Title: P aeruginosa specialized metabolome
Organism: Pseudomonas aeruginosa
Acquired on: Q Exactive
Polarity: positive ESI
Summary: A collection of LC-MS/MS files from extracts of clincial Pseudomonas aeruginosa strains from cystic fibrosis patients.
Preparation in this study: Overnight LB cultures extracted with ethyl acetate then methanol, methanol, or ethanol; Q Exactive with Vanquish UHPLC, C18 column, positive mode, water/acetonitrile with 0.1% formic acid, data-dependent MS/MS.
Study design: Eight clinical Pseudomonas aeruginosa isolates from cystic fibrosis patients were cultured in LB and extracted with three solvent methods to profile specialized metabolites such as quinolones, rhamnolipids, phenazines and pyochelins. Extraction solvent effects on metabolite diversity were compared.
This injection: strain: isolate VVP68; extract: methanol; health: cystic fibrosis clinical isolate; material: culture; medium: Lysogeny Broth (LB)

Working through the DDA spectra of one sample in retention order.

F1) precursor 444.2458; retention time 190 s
244.1292 = 100 = C10H18N3O4+
70.0652 = 92 = C4H8N+
147.0765 = 36 = C5H11N2O3+
444.2444 = 30 = C19H34N5O7+ (precursor)
130.0501 = 17 = C5H8NO3+
86.0965 = 14 = C5H12N+
173.1286 = 12 = C8H17N2O2+
227.1023 = 6 = C10H15N2O4+
87.0553 = 4
60.0446 = 3
84.0443 = 3
Identity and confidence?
Likely formula C19H33N5O7 ([M+H]+, ion C19H34N5O7+).

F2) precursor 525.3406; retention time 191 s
525.3399 = 100 = C25H45N6O6+ (precursor)
70.0652 = 85 = C4H8N+
244.1656 = 40 = C11H22N3O3+
341.2180 = 28 = C16H29N4O4+
147.1128 = 16 = C6H15N2O2+
86.0965 = 15 = C5H12N+
84.0808 = 15 = C5H10N+
129.1024 = 13 = C6H13N2O+
130.0863 = 9 = C6H12NO2+
157.1338 = 9 = C8H17N2O+
226.1557 = 7 = C11H20N3O2+
98.0601 = 6 = C5H8NO+
126.0551 = 6 = C6H8NO2+
101.1075 = 4 = C5H13N2+
195.1128 = 3
Best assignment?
Likely formula C25H44N6O6 ([M+H]+, ion C25H45N6O6+). Likely class: Polypeptides.
Ranked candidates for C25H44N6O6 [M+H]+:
CCC(C)C(NC(=O)C(C)N)C(=O)N1CCCC1C(=O)N1CCCC1C(=O)NC(CCCCN)C(=O)O (in silico): 0.15
CC(C)CC(NC(=O)C(C)N)C(=O)N1CCCC1C(=O)N1CCCC1C(=O)NC(CCCCN)C(=O)O (in silico): 0.09
other: 0.76

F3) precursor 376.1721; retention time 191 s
70.0652 = 100 = C4H8N+
245.0765 = 30 = C9H13N2O6+
261.1233 = 25 = C14H17N2O3+
86.0965 = 24 = C5H12N+
84.0444 = 23 = C4H6NO+
102.0550 = 22 = C4H8NO2+
233.1285 = 20 = C13H17N2O2+
136.0759 = 18 = C8H10NO+
116.0707 = 15 = C5H10NO2+
217.0821 = 14 = C8H13N2O5+
132.1021 = 9 = C6H14NO2+
56.0498 = 9 = C3H6N+
239.1389 = 6 = C12H19N2O3+
312.1936 = 6
229.1550 = 5 = C11H21N2O3+
125.0711 = 5 = C6H9N2O+
153.1025 = 5 = C8H13N2O+
88.0394 = 4 = C3H6NO2+
What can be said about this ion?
Likely formula C15H25N3O8 ([M+H]+, ion C15H26N3O8+).

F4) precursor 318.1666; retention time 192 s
86.0965 = 100 = C5H12N+
132.1020 = 46 = C6H14NO2+
84.0444 = 38 = C4H6NO+
143.1180 = 18 = C7H15N2O+
300.1553 = 15 = C13H22N3O5+
254.1498 = 14 = C12H20N3O3+
141.0660 = 11 = C6H9N2O2+
189.1235 = 11 = C8H17N2O3+
169.0608 = 11 = C7H9N2O3+
102.0551 = 8 = C4H8NO2+
282.1450 = 5 = C13H20N3O4+
113.0710 = 5 = C5H9N2O+
69.0700 = 5 = C5H9+
70.0652 = 5 = C4H8N+
318.1667 = 3 = C13H24N3O6+ (precursor)
Best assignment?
Likely formula C13H23N3O6 ([M+H]+, ion C13H24N3O6+).
Ranked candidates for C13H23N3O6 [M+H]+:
Glu-Gly-Leu, CC(C)CC(NC(=O)CNC(=O)C(N)CCC(=O)O)C(=O)O: 0.16
Glu-Gly-Ile, CCC(C)C(NC(=O)CNC(=O)C(N)CCC(=O)O)C(=O)O: 0.08
other: 0.76

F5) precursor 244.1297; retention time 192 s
70.0652 = 100 = C4H8N+
244.1293 = 25 = C10H18N3O4+ (precursor)
147.0765 = 21 = C5H11N2O3+
130.0500 = 10 = C5H8NO3+
84.0808 = 7 = C5H10N+
227.1027 = 4
84.0444 = 4
129.1023 = 3
217.1334 = 3
What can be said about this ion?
The ion is C10H18N3O4+. Likely class: Carboxylic acids and derivatives.
